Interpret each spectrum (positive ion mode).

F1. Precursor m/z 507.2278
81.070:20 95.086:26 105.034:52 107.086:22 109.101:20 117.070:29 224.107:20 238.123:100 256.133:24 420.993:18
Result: C32H31N2O4+; most likely C32H30N2O4 as [M+H]+. No structure assigned. Likely class: Carboxylic acids and derivatives. Confidence 0.95. Eluted at 613 s.
Peak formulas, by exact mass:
- 81.070: C6H9+
- 95.086: C7H11+
- 105.034: C7H5O+
- 107.086: C8H11+
- 109.101: C8H13+
- 117.070: C9H9+
- 224.107: C15H14NO+
- 238.123: C16H16NO+
- 256.133: C16H18NO2+
Possible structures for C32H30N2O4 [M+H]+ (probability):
- Asperphenamate, O=C(NC(COC(=O)C(Cc1ccccc1)NC(=O)c1ccccc1)Cc1ccccc1)c1ccccc1 (0.15)
- other (0.85)

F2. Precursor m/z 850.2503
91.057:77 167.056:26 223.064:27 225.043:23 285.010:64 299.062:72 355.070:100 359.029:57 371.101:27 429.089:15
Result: Unassigned. Eluted at 720 s.

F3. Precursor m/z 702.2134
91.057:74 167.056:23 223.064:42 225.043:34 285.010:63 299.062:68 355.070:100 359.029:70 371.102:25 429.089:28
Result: Unassigned. Eluted at 729 s.

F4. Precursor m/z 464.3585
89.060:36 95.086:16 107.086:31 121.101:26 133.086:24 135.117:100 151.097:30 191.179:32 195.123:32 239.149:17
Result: The ion is C24H50NO7+. Confidence 0.90. Eluted at 589 s.
Peak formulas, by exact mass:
- 95.086: C7H11+
- 107.086: C8H11+
- 135.117: C10H15+
- 151.097: C6H15O4+
- 191.179: C14H23+
- 195.123: C8H19O5+
- 239.149: C10H23O6+

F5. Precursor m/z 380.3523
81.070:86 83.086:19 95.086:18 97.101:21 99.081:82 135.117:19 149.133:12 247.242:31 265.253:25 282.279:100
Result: Ion formula probably C24H46NO2+. Confidence 0.86. Eluted at 707 s.
Peak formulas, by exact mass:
- 81.070: C6H9+
- 83.086: C6H11+
- 95.086: C7H11+
- 97.101: C7H13+
- 99.081: C6H11O+
- 135.117: C10H15+
- 149.133: C11H17+
- 247.242: C18H31+
- 265.253: C18H33O+
- 282.279: C18H36NO+ (loss of C6H10O)

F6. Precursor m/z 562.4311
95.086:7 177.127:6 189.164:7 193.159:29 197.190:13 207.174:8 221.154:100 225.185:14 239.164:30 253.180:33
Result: C30H60NO8+; most likely C30H56O8 as [M+NH4]+. No structure assigned. Confidence 0.94. Eluted at 664 s.
Peak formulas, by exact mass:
- 95.086: C7H11+
- 177.127: C12H17O+
- 189.164: C14H21+
- 193.159: C13H21O+
- 197.190: C13H25O+
- 207.174: C14H23O+
- 221.154: C14H21O2+
- 225.185: C14H25O2+
- 239.164: C14H23O3+
- 253.180: C15H25O3+

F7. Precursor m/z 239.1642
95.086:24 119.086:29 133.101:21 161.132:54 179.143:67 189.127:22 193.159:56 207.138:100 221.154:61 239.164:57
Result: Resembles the [M+H]+ spectrum of Methyl jasmonate (CCC=CCC1C(=O)CCC1CC(=O)OC, m/z 225.1485); the precursor differs by +CH2. Ion C14H23O3+, neutral C14H22O3. Treat the relationship as a lead only. Eluted at 564 s.
Peak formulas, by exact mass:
- 95.086: C7H11+
- 119.086: C9H11+
- 133.101: C10H13+
- 161.132: C12H17+ (loss of C2H6O3)
- 179.143: C12H19O+ (loss of C2H4O2)
- 189.127: C13H17O+ (loss of CH6O2)
- 207.138: C13H19O2+ (loss of CH4O)
- 221.154: C14H21O2+ (loss of H2O)
- 239.164: C14H23O3+ precursor

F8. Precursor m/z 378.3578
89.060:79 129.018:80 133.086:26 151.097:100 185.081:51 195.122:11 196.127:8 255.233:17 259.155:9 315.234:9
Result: C21H48NO4+; most likely C21H44O4 as [M+NH4]+. No structure assigned. Likely class: Organooxygen compounds. Confidence 0.93. Eluted at 669 s.
Peak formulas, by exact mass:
- 151.097: C6H15O4+
Possible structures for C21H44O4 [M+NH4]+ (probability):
- 2-[2-(2-pentadecoxyethoxy)ethoxy]ethanol, CCCCCCCCCCCCCCCOCCOCCOCCO (0.46)
- other (0.54)

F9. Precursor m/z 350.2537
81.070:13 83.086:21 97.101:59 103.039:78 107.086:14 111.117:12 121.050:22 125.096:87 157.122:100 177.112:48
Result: C17H36NO6+; most likely C17H32O6 as [M+NH4]+. No structure assigned. Confidence 0.94. Eluted at 619 s.
Peak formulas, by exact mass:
- 81.070: C6H9+
- 83.086: C6H11+
- 97.101: C7H13+
- 103.039: C4H7O3+
- 107.086: C8H11+
- 111.117: C8H15+
- 121.050: C4H9O4+
- 125.096: C8H13O+
- 157.122: C9H17O2+
- 177.112: C8H17O4+

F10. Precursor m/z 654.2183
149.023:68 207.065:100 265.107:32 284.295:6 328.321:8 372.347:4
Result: C33H36NO13+; most likely C33H32O13 as [M+NH4]+. No structure assigned. Confidence 0.97. Eluted at 576 s.
Peak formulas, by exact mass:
- 149.023: C8H5O3+
- 207.065: C11H11O4+
- 265.107: C14H17O5+

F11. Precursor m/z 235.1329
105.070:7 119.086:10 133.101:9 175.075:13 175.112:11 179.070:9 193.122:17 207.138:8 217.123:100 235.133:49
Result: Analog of Terrecyclic Acid (C=C1C(=O)CC2C3CCC(C(=O)O)C12CC3(C)C); mass difference -14.0157, -CH2. That gives C14H18O3 ([M+H]+). The link is tentative. Eluted at 615 s.
Peak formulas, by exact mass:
- 105.070: C8H9+
- 119.086: C9H11+
- 133.101: C10H13+
- 175.075: C11H11O2+ (loss of C3H8O)
- 175.112: C12H15O+ (loss of C2H4O2)
- 179.070: C10H11O3+ (loss of C4H8)
- 193.122: C12H17O2+ (loss of C2H2O)
- 207.138: C13H19O2+ (loss of CO)
- 217.123: C14H17O2+ (loss of H2O)
- 235.133: C14H19O3+ precursor

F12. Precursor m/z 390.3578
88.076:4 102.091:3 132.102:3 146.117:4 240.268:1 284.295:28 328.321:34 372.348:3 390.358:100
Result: The ion is C22H48NO4+. Confidence 0.94. Eluted at 575 s.
Peak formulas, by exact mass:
- 88.076: C4H10NO+
- 102.091: C5H12NO+
- 132.102: C6H14NO2+
- 146.117: C7H16NO2+
- 240.268: C16H34N+
- 284.295: C18H38NO+
- 328.321: C20H42NO2+ (loss of C2H6O2)
- 372.348: C22H46NO3+ (loss of H2O)
- 390.358: C22H48NO4+ precursor

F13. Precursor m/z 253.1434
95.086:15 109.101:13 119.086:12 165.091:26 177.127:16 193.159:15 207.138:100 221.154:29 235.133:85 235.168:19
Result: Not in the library, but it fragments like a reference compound (CC(C(=O)O)=C1CCC2(C)CCC(=O)C(C)C2C1=O) offset by -12.0000 = -C. Formula C14H20O4, [M+H]+. The link is tentative. Eluted at 558 s.
Peak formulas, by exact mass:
- 95.086: C7H11+
- 109.101: C8H13+
- 119.086: C9H11+
- 165.091: C10H13O2+ (loss of C4H8O2)
- 177.127: C12H17O+ (loss of C2H4O3)
- 207.138: C13H19O2+ (loss of CH2O2)
- 235.133: C14H19O3+ (loss of H2O)

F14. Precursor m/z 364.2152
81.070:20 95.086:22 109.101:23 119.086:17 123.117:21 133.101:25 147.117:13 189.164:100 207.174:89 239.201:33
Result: The ion is C17H34NO5S+. Likely class: Carboxylic acids and derivatives. Confidence 0.97. Eluted at 592 s.
Peak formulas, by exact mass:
- 81.070: C6H9+
- 95.086: C7H11+
- 109.101: C8H13+
- 119.086: C9H11+
- 123.117: C9H15+
- 133.101: C10H13+
- 147.117: C11H15+
- 189.164: C14H21+
- 207.174: C14H23O+
- 239.201: C15H27O2+

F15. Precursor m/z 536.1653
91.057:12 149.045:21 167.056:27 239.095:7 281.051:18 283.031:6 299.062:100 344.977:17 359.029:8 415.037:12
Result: No confident match or formula. Eluted at 742 s.

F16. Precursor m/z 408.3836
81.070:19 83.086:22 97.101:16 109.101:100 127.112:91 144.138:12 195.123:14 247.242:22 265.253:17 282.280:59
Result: The ion is C26H50NO2+. Confidence 0.94. Eluted at 736 s.
Peak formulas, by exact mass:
- 81.070: C6H9+
- 83.086: C6H11+
- 97.101: C7H13+
- 109.101: C8H13+
- 127.112: C8H15O+
- 144.138: C8H18NO+
- 247.242: C18H31+
- 265.253: C18H33O+
- 282.280: C18H36NO+

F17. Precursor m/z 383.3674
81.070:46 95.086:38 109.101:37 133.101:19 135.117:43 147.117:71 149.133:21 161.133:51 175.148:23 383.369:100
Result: The ion is C28H47+. Confidence 1.00. Eluted at 735 s.
Peak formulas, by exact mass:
- 81.070: C6H9+
- 95.086: C7H11+
- 109.101: C8H13+
- 133.101: C10H13+
- 135.117: C10H15+
- 147.117: C11H15+
- 149.133: C11H17+
- 161.133: C12H17+
- 175.148: C13H19+
- 383.369: C28H47+ precursor
Possible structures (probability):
- Campesterol, CC(C)C(C)CCC(C)C1CCC2C3CC=C4CC(O)CCC4(C)C3CCC12C as [M+H-H2O]+ (0.26)
- 6alpha-hydroxycampestanol, CC(C)C(C)CCC(C)C1CCC2C3CC(O)C4CC(O)CCC4(C)C3CCC12C as [M+H-2H2O]+ (0.04)
- other (0.70)

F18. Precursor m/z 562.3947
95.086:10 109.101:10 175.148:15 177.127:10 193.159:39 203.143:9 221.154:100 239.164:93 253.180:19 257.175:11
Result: C29H56NO9+; most likely C29H52O9 as [M+NH4]+. No structure assigned. Confidence 0.95. Eluted at 579 s.
Peak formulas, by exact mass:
- 95.086: C7H11+
- 109.101: C8H13+
- 175.148: C13H19+
- 177.127: C12H17O+
- 193.159: C13H21O+
- 203.143: C14H19O+
- 221.154: C14H21O2+
- 239.164: C14H23O3+
- 253.180: C15H25O3+
- 257.175: C14H25O4+

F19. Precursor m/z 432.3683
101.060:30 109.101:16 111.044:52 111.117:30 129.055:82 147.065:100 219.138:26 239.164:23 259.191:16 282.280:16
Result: C24H50NO5+; most likely C24H46O5 as [M+NH4]+. No structure assigned. Likely class: Fatty Acyls. Confidence 0.97. Eluted at 661 s.
Peak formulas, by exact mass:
- 101.060: C5H9O2+
- 109.101: C8H13+
- 111.044: C6H7O2+
- 111.117: C8H15+
- 129.055: C6H9O3+
- 147.065: C6H11O4+
- 219.138: C14H19O2+
- 259.191: C14H27O4+
- 282.280: C18H36NO+

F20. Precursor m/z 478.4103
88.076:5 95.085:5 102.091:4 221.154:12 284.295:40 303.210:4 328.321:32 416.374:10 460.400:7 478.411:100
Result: Ion formula probably C26H56NO6+. Confidence 0.82. Eluted at 578 s.
Peak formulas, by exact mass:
- 88.076: C4H10NO+
- 95.085: C7H11+
- 102.091: C5H12NO+
- 221.154: C14H21O2+
- 284.295: C18H38NO+
- 328.321: C20H42NO2+
- 416.374: C24H50NO4+ (loss of C2H6O2)
- 460.400: C26H54NO5+ (loss of H2O)
- 478.411: C26H56NO6+ precursor

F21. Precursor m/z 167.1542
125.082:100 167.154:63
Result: No annotation. Eluted at 700 s.

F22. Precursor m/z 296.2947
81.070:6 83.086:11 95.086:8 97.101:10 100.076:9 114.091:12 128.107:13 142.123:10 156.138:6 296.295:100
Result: C19H38NO+; most likely C19H37NO as [M+H]+. No structure assigned. Confidence 0.80. Eluted at 711 s.
Peak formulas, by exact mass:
- 81.070: C6H9+
- 83.086: C6H11+
- 95.086: C7H11+
- 97.101: C7H13+
- 100.076: C5H10NO+
- 114.091: C6H12NO+
- 128.107: C7H14NO+
- 142.123: C8H16NO+
- 156.138: C9H18NO+
- 296.295: C19H38NO+ precursor

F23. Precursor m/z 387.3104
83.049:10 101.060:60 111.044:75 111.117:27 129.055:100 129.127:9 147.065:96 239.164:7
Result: C22H43O5+; most likely C22H42O5 as [M+H]+. No structure assigned. Likely class: Fatty Acyls. Confidence 0.97. Eluted at 661 s.
Peak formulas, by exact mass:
- 83.049: C5H7O+
- 101.060: C5H9O2+
- 111.044: C6H7O2+
- 111.117: C8H15+
- 129.055: C6H9O3+
- 129.127: C8H17O+
- 147.065: C6H11O4+

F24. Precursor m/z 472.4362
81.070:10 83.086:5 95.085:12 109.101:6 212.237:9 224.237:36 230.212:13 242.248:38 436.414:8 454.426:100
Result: [M+H]+ of Cer 28:0;O3, C28H57NO4. Confidence 0.97. Eluted at 728 s.
Peak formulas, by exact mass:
- 81.070: C6H9+
- 83.086: C6H11+
- 95.085: C7H11+
- 109.101: C8H13+
- 212.237: C14H30N+
- 224.237: C15H30N+
- 230.212: C13H28NO2+
- 242.248: C15H32NO+
- 436.414: C28H54NO2+ (loss of 2 H2O)
- 454.426: C28H56NO3+ (loss of H2O)

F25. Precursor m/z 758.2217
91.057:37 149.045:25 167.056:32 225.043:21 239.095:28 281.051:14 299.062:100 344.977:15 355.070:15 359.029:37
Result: Not annotated. Eluted at 741 s.

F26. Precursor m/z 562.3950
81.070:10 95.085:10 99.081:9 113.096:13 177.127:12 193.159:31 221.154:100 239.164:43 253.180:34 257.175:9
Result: C29H56NO9+; most likely C29H52O9 as [M+NH4]+. No structure assigned. Confidence 0.95. Eluted at 621 s.
Peak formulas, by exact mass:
- 81.070: C6H9+
- 95.085: C7H11+
- 99.081: C6H11O+
- 113.096: C7H13O+
- 177.127: C12H17O+
- 193.159: C13H21O+
- 221.154: C14H21O2+
- 239.164: C14H23O3+
- 253.180: C15H25O3+
- 257.175: C14H25O4+

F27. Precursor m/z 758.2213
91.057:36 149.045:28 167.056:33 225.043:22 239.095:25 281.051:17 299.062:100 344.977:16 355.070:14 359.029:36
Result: Unknown. Eluted at 746 s.

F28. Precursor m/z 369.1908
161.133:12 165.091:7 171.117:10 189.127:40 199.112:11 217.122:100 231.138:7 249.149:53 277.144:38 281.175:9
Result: The ion is C19H29O7+. Confidence 1.00. Eluted at 600 s.
Peak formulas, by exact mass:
- 161.133: C12H17+
- 165.091: C10H13O2+
- 171.117: C13H15+
- 189.127: C13H17O+
- 199.112: C14H15O+
- 217.122: C14H17O2+
- 231.138: C15H19O2+
- 249.149: C15H21O3+
- 277.144: C16H21O4+ (loss of C3H8O3)
- 281.175: C16H25O4+ (loss of C3H4O3)

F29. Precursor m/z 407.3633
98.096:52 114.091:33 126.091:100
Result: The ion is C25H47N2O2+. Confidence 0.99. Eluted at 701 s.
Peak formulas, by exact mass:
- 98.096: C6H12N+
- 114.091: C6H12NO+
- 126.091: C7H12NO+

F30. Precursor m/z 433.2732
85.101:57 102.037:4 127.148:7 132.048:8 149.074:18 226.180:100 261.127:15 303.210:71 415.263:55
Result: C21H41N2O5S+; most likely C21H40N2O5S as [M+H]+. No structure assigned. Confidence 0.98. Eluted at 571 s.
Peak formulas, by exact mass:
- 85.101: C6H13+
- 102.037: C4H8NS+
- 127.148: C9H19+
- 132.048: C5H10NOS+
- 149.074: C5H13N2OS+
- 226.180: C13H24NO2+
- 261.127: C11H21N2O3S+
- 303.210: C15H31N2O2S+
- 415.263: C21H39N2O4S+ (loss of H2O)

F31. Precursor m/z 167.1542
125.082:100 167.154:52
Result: Not annotated. Eluted at 706 s.

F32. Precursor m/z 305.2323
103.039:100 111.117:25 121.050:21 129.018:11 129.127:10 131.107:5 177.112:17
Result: C16H33O5+; most likely C16H32O5 as [M+H]+. No structure assigned. Confidence 0.94. Eluted at 571 s.
Peak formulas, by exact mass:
- 103.039: C4H7O3+
- 111.117: C8H15+
- 121.050: C4H9O4+
- 129.127: C8H17O+
- 131.107: C7H15O2+
- 177.112: C8H17O4+

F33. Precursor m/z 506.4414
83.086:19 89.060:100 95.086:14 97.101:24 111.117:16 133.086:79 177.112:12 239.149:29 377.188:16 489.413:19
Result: C28H60NO6+; most likely C28H56O6 as [M+NH4]+. No structure assigned. Likely class: Organooxygen compounds. Confidence 0.96. Eluted at 723 s.
Peak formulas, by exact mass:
- 83.086: C6H11+
- 95.086: C7H11+
- 97.101: C7H13+
- 111.117: C8H15+
- 239.149: C10H23O6+
Possible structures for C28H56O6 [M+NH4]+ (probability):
- CCCCCCCCC=CCCCCCCCCOCCOCCOCCOCCOCCO (0.49)
- other (0.51)

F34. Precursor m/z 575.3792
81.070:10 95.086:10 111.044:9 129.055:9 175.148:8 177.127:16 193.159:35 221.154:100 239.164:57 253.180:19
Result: The ion is C30H55O10+. This ion alone may not settle the call. Confidence 0.91. Eluted at 604 s.
Peak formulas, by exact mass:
- 81.070: C6H9+
- 95.086: C7H11+
- 111.044: C6H7O2+
- 129.055: C6H9O3+
- 175.148: C13H19+
- 177.127: C12H17O+
- 193.159: C13H21O+
- 221.154: C14H21O2+
- 239.164: C14H23O3+
- 253.180: C15H25O3+

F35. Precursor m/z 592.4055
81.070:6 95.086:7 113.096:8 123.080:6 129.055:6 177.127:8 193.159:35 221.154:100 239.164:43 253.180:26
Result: C30H58NO10+; most likely C30H54O10 as [M+NH4]+. No structure assigned. Confidence 0.95. Eluted at 600 s.
Peak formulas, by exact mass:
- 81.070: C6H9+
- 95.086: C7H11+
- 113.096: C7H13O+
- 123.080: C8H11O+
- 129.055: C6H9O3+
- 177.127: C12H17O+
- 193.159: C13H21O+
- 221.154: C14H21O2+
- 239.164: C14H23O3+
- 253.180: C15H25O3+

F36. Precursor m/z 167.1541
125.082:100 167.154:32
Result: No annotation. Eluted at 715 s.

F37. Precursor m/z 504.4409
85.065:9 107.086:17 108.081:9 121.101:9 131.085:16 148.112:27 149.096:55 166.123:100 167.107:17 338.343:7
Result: The ion is C32H58NO3+. Confidence 0.98. Eluted at 747 s.
Peak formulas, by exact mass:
- 85.065: C5H9O+
- 107.086: C8H11+
- 108.081: C7H10N+
- 131.085: C10H11+
- 148.112: C10H14N+
- 149.096: C10H13O+
- 166.123: C10H16NO+
- 167.107: C10H15O2+

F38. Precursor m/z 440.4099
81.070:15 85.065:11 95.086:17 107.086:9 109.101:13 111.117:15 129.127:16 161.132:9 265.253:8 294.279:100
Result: C27H54NO3+; most likely C27H53NO3 as [M+H]+. No structure assigned. Confidence 0.79. Eluted at 703 s.
Peak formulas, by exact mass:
- 81.070: C6H9+
- 85.065: C5H9O+
- 95.086: C7H11+
- 107.086: C8H11+
- 109.101: C8H13+
- 111.117: C8H15+
- 129.127: C8H17O+
- 161.132: C12H17+
- 265.253: C18H33O+
- 294.279: C19H36NO+

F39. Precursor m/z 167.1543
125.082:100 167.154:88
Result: Unassigned. Eluted at 694 s.

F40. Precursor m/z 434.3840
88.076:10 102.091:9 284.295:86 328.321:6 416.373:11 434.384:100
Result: The ion is C24H52NO5+. Confidence 1.00. Eluted at 576 s.
Peak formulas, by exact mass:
- 88.076: C4H10NO+
- 102.091: C5H12NO+
- 284.295: C18H38NO+
- 328.321: C20H42NO2+
- 416.373: C24H50NO4+ (loss of H2O)
- 434.384: C24H52NO5+ precursor

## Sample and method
Source given for the study: environmental samples
Mass spectrometer: Q Exactive
Study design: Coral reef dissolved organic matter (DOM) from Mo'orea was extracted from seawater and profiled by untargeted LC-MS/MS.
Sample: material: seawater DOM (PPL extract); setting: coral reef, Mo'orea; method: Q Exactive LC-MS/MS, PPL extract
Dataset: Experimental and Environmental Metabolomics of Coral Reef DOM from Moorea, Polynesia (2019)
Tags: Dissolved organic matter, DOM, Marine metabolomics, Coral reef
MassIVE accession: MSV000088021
